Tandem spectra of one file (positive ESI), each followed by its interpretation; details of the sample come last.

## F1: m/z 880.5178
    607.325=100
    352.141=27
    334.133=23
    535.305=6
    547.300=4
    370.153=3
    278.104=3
No confident match or formula. RT = 4.9 min

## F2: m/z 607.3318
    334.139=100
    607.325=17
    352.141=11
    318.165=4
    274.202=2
Unassigned. RT = 4.9 min

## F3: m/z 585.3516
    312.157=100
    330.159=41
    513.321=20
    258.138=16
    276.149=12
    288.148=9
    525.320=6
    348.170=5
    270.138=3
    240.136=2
No confident match or formula. RT = 4.9 min

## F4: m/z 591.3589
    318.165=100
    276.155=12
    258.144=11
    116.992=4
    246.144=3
No annotation. RT = 4.9 min

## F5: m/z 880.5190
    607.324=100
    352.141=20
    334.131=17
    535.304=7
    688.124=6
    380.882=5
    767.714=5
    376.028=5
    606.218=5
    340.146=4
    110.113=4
Unknown. RT = 4.9 min

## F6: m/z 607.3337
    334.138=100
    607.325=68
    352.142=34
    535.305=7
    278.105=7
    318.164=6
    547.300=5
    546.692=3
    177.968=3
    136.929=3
Unassigned. RT = 5.0 min

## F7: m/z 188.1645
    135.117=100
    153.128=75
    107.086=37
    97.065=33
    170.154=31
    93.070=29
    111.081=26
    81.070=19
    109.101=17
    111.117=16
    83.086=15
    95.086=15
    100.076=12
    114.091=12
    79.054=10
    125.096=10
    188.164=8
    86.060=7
Ion formula C10H22NO2+; adduct and structure open. (p = 1.00). RT = 5.0 min.
Annotated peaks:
188.164 C10H22NO2+ (precursor)
170.154 C10H20NO+ (loss of H2O)
153.128 C10H17O+ (loss of H2O + NH3)
135.117 C10H15+ (loss of 2 H2O + NH3)
125.096 C8H13O+ (loss of C2H9NO)
114.091 C6H12NO+ (loss of C4H10O)
111.117 C8H15+ (loss of C2H7NO2)
111.081 C7H11O+ (loss of C3H11NO)
109.101 C8H13+ (loss of C2H9NO2)
107.086 C8H11+ (loss of C2H11NO2)
100.076 C5H10NO+ (loss of C5H12O)
97.065 C6H9O+ (loss of C4H13NO)
95.086 C7H11+ (loss of C3H11NO2)
93.070 C7H9+ (loss of C3H13NO2)
86.060 C4H8NO+
83.086 C6H11+
81.070 C6H9+
79.054 C6H7+

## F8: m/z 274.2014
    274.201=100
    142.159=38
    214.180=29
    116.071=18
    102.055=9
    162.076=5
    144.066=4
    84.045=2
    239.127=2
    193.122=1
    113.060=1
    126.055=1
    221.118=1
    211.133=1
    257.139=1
Likely formula C14H27NO4 ([M+H]+, ion C14H28NO4+). Class: Carboxylic acids and derivatives. (p = 0.87). RT = 5.1 min.
Possible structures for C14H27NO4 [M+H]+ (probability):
0.14 3-[2-carboxyethyl(octyl)amino]propanoic acid, CCCCCCCCN(CCC(=O)O)CCC(=O)O
0.86 something else
Annotated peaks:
274.201 C14H28NO4+ (precursor)
214.180 C12H24NO2+ (loss of C2H4O2)
162.076 C6H12NO4+
144.066 C6H10NO3+
142.159 C9H20N+
116.071 C5H10NO2+
102.055 C4H8NO2+
84.045 C4H6NO+

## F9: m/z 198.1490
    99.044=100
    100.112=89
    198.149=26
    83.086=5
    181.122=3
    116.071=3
Ion formula C11H20NO2+; adduct and structure open. (p = 1.00). RT = 5.2 min.
Annotated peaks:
198.149 C11H20NO2+ (precursor)
100.112 C6H14N+ (loss of C5H6O2)
99.044 C5H7O2+ (loss of C6H13N)
83.086 C6H11+

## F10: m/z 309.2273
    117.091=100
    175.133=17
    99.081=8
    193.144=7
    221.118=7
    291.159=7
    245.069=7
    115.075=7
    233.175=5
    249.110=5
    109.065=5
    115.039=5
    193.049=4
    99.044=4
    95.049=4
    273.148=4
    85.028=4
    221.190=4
Likely formula C15H32O6 ([M+H]+, ion C15H33O6+). (p = 0.95). RT = 5.2 min.
Possible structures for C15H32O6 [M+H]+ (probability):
0.19 PPG (5), CC(O)COC(C)COC(C)COC(C)COC(C)CO
0.10 OCCCOCCCOCCCOCCCOCCCO
0.08 CC(O)COCC(C)OC(C)COCC(C)OC(C)CO
0.05 CC(O)COC(C)COCC(C)OCC(C)OCC(C)O
0.03 CC(O)COCC(C)OCC(C)OCC(C)OCC(C)O (in silico)
0.55 something else
Annotated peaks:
233.175 C12H25O4+ (loss of C3H8O2)
193.144 C9H21O4+
175.133 C9H19O3+
117.091 C6H13O2+
115.075 C6H11O2+
115.039 C5H7O3+
109.065 C7H9O+
99.081 C6H11O+
99.044 C5H7O2+
95.049 C6H7O+

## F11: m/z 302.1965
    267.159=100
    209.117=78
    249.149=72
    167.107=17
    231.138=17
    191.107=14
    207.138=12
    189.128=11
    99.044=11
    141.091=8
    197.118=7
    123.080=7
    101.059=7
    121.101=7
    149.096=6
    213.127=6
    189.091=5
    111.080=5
Ion formula C15H28NO5+; adduct and structure open. (p = 1.00). RT = 5.3 min.
Annotated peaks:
267.159 C15H23O4+ (loss of H2O + NH3)
249.149 C15H21O3+ (loss of 2 H2O + NH3)
231.138 C15H19O2+ (loss of H9NO3)
213.127 C15H17O+ (loss of H11NO4)
209.117 C12H17O3+ (loss of C3H11NO2)
207.138 C13H19O2+ (loss of C2H9NO3)
197.118 C11H17O3+
191.107 C12H15O2+
189.128 C13H17O+
189.091 C12H13O2+
167.107 C10H15O2+
149.096 C10H13O+
141.091 C8H13O2+
123.080 C8H11O+
121.101 C9H13+
111.080 C7H11O+
101.059 C5H9O2+
99.044 C5H7O2+

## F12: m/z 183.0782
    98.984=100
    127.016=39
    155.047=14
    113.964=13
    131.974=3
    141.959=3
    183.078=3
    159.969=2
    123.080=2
Triethyl phosphate, CCOP(=O)(OCC)OCC; C6H15O4P, [M+H]+. No standard was run. Class: Organic phosphoric acids and derivatives. (p = 0.97). RT = 5.3 min.
Possible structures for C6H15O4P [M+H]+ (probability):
0.97 Triethyl phosphate, CCOP(=O)(OCC)OCC
0.03 something else
Annotated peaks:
183.078 C6H16O4P+ (precursor)
155.047 C4H12O4P+ (loss of C2H4)
127.016 C2H8O4P+ (loss of C4H8)
98.984 H4O4P+ (loss of C6H12)

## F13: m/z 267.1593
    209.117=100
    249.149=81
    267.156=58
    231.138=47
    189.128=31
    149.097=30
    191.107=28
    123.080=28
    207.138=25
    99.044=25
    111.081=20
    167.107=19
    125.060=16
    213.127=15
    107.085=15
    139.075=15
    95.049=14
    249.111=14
Unassigned. RT = 5.3 min

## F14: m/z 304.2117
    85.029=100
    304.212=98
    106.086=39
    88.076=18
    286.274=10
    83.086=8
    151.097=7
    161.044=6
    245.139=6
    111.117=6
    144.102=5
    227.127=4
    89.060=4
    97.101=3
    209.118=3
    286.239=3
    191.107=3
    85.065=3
[M+H]+ of CAR 8:0;O, C15H29NO5 (rule-based lipid annotation). RT = 5.4 min.
Annotated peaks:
304.212 C15H30NO5+ (precursor)
245.139 C12H21O5+ (loss of C3H9N)
161.044 C6H9O5+
151.097 C6H15O4+
144.102 C7H14NO2+
111.117 C8H15+
106.086 C4H12NO2+
88.076 C4H10NO+
85.029 C4H5O2+
83.086 C6H11+

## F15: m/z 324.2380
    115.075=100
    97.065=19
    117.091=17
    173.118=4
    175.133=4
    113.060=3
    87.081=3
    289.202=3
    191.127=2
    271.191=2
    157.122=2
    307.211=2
Likely formula C15H30O6 ([M+NH4]+, ion C15H34NO6+). (p = 0.99). RT = 5.4 min.
Annotated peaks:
173.118 C9H17O3+
117.091 C6H13O2+
115.075 C6H11O2+
97.065 C6H9O+

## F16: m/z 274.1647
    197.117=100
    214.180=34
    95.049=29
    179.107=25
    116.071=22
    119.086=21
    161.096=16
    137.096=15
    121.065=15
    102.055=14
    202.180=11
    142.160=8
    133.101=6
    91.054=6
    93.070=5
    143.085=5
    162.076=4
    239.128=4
Ion formula C13H24NO5+; adduct and structure open. (p = 1.00). RT = 5.4 min.
Annotated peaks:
202.180 C11H24NO2+ (loss of C2O3)
197.117 C11H17O3+ (loss of C2H7NO2)
179.107 C11H15O2+ (loss of C2H9NO3)
162.076 C6H12NO4+
161.096 C11H13O+
143.085 C11H11+
137.096 C9H13O+
133.101 C10H13+
121.065 C8H9O+
119.086 C9H11+
95.049 C6H7O+
93.070 C7H9+
91.054 C7H7+

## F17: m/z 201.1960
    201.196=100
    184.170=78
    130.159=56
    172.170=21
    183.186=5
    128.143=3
Likely formula C11H24N2O ([M+H]+, ion C11H25N2O+). (p = 0.99). RT = 5.4 min.
Possible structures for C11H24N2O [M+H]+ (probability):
0.46 3-amino-N-octylpropanamide, CCCCCCCCNC(=O)CCN
0.54 something else
Annotated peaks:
201.196 C11H25N2O+ (precursor)
184.170 C11H22NO+ (loss of NH3)
183.186 C11H23N2+ (loss of H2O)
172.170 C10H22NO+ (loss of CH3N)
130.159 C8H20N+ (loss of C3H5NO)

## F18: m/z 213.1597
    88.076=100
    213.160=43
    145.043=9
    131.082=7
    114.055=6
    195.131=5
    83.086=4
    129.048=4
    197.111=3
Likely formula C11H20N2O2 ([M+H]+, ion C11H21N2O2+). Class: Oxazinanes. (p = 0.95). RT = 5.4 min.
Possible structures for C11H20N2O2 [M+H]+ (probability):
0.43 N-cyclohexylmorpholine-4-carboxamide, O=C(NC1CCCCC1)N1CCOCC1
0.57 something else
Annotated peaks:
213.160 C11H21N2O2+ (precursor)
131.082 C5H11N2O2+ (loss of C6H10)
114.055 C5H8NO2+ (loss of C6H13N)
88.076 C4H10NO+

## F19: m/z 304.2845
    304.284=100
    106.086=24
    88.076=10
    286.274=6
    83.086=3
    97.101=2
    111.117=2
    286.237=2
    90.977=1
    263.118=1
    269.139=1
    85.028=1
Likely formula C17H37NO3 ([M+H]+, ion C17H38NO3+). (p = 0.91). RT = 5.4 min.
Possible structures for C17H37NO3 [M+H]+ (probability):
0.14 CCCCCCCCCCCC(O)CN(CCO)CCO (in silico)
0.03 CCCCCCCCCC(O)CCCN(CCO)CCO (in silico)
0.83 something else
Annotated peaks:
304.284 C17H38NO3+ (precursor)
286.274 C17H36NO2+ (loss of H2O)
111.117 C8H15+
106.086 C4H12NO2+
97.101 C7H13+
88.076 C4H10NO+
83.086 C6H11+

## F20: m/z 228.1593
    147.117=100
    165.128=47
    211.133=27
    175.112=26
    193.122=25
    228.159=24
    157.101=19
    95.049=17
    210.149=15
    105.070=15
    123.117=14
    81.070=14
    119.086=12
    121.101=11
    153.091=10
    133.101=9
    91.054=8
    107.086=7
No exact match. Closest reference: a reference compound, NC(CCCCCC(=O)O)CCCCC(=O)O ([M+H]+ 246.1700), shifted by -18.0106 (-H2O). That gives C12H22NO3+. Suggests water lost: an anhydro form, or an in-source dehydration ion of the same compound. The formula is firmer than the structure. RT = 5.4 min.
Annotated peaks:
228.159 C12H22NO3+ (precursor)
211.133 C12H19O3+ (loss of NH3)
193.122 C12H17O2+ (loss of H2O + NH3)
175.112 C12H15O+ (loss of 2 H2O + NH3)
165.128 C11H17O+ (loss of CH5NO2)
157.101 C12H13+ (loss of H9NO3)
147.117 C11H15+ (loss of CH7NO3)
133.101 C10H13+ (loss of C2H9NO3)
123.117 C9H15+
121.101 C9H13+
119.086 C9H11+
107.086 C8H11+
105.070 C8H9+
95.049 C6H7O+
91.054 C7H7+
81.070 C6H9+

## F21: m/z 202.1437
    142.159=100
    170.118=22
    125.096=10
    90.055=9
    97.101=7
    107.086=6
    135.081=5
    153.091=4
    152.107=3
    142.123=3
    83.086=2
Ion formula C10H20NO3+; adduct and structure open. (p = 1.00). RT = 5.4 min.
Annotated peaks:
170.118 C9H16NO2+ (loss of CH4O)
135.081 C9H11O+ (loss of CH9NO2)
125.096 C8H13O+ (loss of C2H7NO2)
107.086 C8H11+ (loss of C2H9NO3)
97.101 C7H13+
90.055 C3H8NO2+

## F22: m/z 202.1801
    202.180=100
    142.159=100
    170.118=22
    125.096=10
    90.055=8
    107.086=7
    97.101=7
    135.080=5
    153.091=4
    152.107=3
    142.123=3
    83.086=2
Likely formula C11H23NO2 ([M+H]+, ion C11H24NO2+). (p = 0.99). RT = 5.4 min.
Annotated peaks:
202.180 C11H24NO2+ (precursor)
142.159 C9H20N+ (loss of C2H4O2)
125.096 C8H13O+ (loss of C3H11NO)
107.086 C8H11+ (loss of C3H13NO2)
97.101 C7H13+
90.055 C3H8NO2+

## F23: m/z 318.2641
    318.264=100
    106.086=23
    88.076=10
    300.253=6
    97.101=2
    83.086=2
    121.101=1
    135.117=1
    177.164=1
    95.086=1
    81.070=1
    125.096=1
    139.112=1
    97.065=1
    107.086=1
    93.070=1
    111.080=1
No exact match. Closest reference: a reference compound, O=C(CCCCCCCCCO)N(CCO)CCO ([M+H]+ 276.2169), shifted by +42.0470 (+C3H6). So [M+H]+ of C17H35NO4. Probably C3H6 more (longer chain); the site is not known. Treat the relationship as a lead only. RT = 5.5 min.
Annotated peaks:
318.264 C17H36NO4+ (precursor)
300.253 C17H34NO3+ (loss of H2O)
139.112 C9H15O+
135.117 C10H15+
121.101 C9H13+
111.080 C7H11O+
107.086 C8H11+
106.086 C4H12NO2+
97.101 C7H13+
97.065 C6H9O+
95.086 C7H11+
93.070 C7H9+
88.076 C4H10NO+
83.086 C6H11+
81.070 C6H9+

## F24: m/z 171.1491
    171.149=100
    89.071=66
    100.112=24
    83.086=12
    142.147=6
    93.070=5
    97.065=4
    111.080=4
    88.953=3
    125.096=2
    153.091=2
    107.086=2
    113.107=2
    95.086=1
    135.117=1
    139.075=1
Likely formula C9H18N2O ([M+H]+, ion C9H19N2O+). (p = 0.96). RT = 5.5 min.
Annotated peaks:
171.149 C9H19N2O+ (precursor)
111.080 C7H11O+ (loss of C2H8N2)
100.112 C6H14N+ (loss of C3H5NO)
97.065 C6H9O+ (loss of C3H10N2)
93.070 C7H9+ (loss of C2H10N2O)
89.071 C3H9N2O+ (loss of C6H10)
83.086 C6H11+ (loss of C3H8N2O)

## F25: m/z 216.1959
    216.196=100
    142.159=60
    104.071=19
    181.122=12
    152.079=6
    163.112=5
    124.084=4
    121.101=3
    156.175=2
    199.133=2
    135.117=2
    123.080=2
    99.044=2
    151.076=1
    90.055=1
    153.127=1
Likely formula C12H25NO2 ([M+H]+, ion C12H26NO2+). Class: Carboxylic acids and derivatives. (p = 0.94). RT = 5.5 min.
Annotated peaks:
216.196 C12H26NO2+ (precursor)
142.159 C9H20N+ (loss of C3H6O2)
121.101 C9H13+ (loss of C3H13NO2)
104.071 C4H10NO2+

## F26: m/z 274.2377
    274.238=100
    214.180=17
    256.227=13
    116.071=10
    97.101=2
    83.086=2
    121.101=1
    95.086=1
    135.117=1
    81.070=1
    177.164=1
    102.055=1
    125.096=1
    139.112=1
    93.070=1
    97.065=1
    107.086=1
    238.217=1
Likely formula C15H31NO3 ([M+H]+, ion C15H32NO3+). (p = 0.83). RT = 5.6 min.
Possible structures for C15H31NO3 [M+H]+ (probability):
0.09 CCCCCCCCCCCNC(C(=O)O)C(C)O
0.05 CCCCCCCCCCC(O)CC(=O)NCCO (in silico)
0.86 something else
Annotated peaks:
274.238 C15H32NO3+ (precursor)
256.227 C15H30NO2+ (loss of H2O)
238.217 C15H28NO+ (loss of 2 H2O)
214.180 C12H24NO2+ (loss of C3H8O)
177.164 C13H21+ (loss of C2H11NO3)
139.112 C9H15O+
135.117 C10H15+
125.096 C8H13O+
121.101 C9H13+
116.071 C5H10NO2+
107.086 C8H11+
102.055 C4H8NO2+
97.101 C7H13+
97.065 C6H9O+
95.086 C7H11+
93.070 C7H9+
83.086 C6H11+
81.070 C6H9+

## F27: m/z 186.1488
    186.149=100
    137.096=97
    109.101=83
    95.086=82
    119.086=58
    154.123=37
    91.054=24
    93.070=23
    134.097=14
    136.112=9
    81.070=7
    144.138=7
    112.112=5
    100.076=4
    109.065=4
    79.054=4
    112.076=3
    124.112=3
Ion formula C10H20NO2+; adduct and structure open. (p = 1.00). RT = 5.6 min.
Annotated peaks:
186.149 C10H20NO2+ (precursor)
154.123 C9H16NO+ (loss of CH4O)
144.138 C8H18NO+ (loss of C2H2O)
137.096 C9H13O+ (loss of CH7NO)
136.112 C9H14N+ (loss of CH6O2)
134.097 C9H12N+ (loss of CH8O2)
119.086 C9H11+ (loss of CH9NO2)
112.112 C7H14N+ (loss of C3H6O2)
109.101 C8H13+ (loss of C2H7NO2)
109.065 C7H9O+ (loss of C3H11NO)
100.076 C5H10NO+ (loss of C5H10O)
95.086 C7H11+ (loss of C3H9NO2)
93.070 C7H9+ (loss of C3H11NO2)
91.054 C7H7+ (loss of C3H13NO2)
81.070 C6H9+

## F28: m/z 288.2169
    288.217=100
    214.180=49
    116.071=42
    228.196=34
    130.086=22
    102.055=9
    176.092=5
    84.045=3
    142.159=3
Ion formula C15H30NO4+; adduct and structure open. (p = 1.00). RT = 5.6 min.
Annotated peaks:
288.217 C15H30NO4+ (precursor)
228.196 C13H26NO2+ (loss of C2H4O2)
214.180 C12H24NO2+ (loss of C3H6O2)
176.092 C7H14NO4+
142.159 C9H20N+
130.086 C6H12NO2+
116.071 C5H10NO2+
102.055 C4H8NO2+
84.045 C4H6NO+

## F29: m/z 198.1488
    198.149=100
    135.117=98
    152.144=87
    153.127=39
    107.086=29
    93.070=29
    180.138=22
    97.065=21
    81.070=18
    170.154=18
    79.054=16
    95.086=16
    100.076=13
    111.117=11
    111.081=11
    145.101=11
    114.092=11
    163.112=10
Ion formula C11H20NO2+; adduct and structure open. (p = 1.00). RT = 5.6 min.
Annotated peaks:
198.149 C11H20NO2+ (precursor)
180.138 C11H18NO+ (loss of H2O)
170.154 C10H20NO+ (loss of CO)
163.112 C11H15O+ (loss of H2O + NH3)
153.127 C10H17O+ (loss of CH3NO)
152.144 C10H18N+ (loss of CH2O2)
145.101 C11H13+ (loss of 2 H2O + NH3)
135.117 C10H15+ (loss of CH5NO2)
114.092 C6H12NO+ (loss of C5H8O)
111.117 C8H15+ (loss of C3H5NO2)
111.081 C7H11O+ (loss of C4H9NO)
107.086 C8H11+ (loss of C3H9NO2)
100.076 C5H10NO+ (loss of C6H10O)
97.065 C6H9O+
95.086 C7H11+
93.070 C7H9+
81.070 C6H9+
79.054 C6H7+

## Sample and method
Source given for the study: Ocean Environmental Samples
MS platform: Q Exactive
Method: Q Exactive LC-MS
Title: 220420 PlumesBlooms EnvMetabOrbi
Tags: Ocean
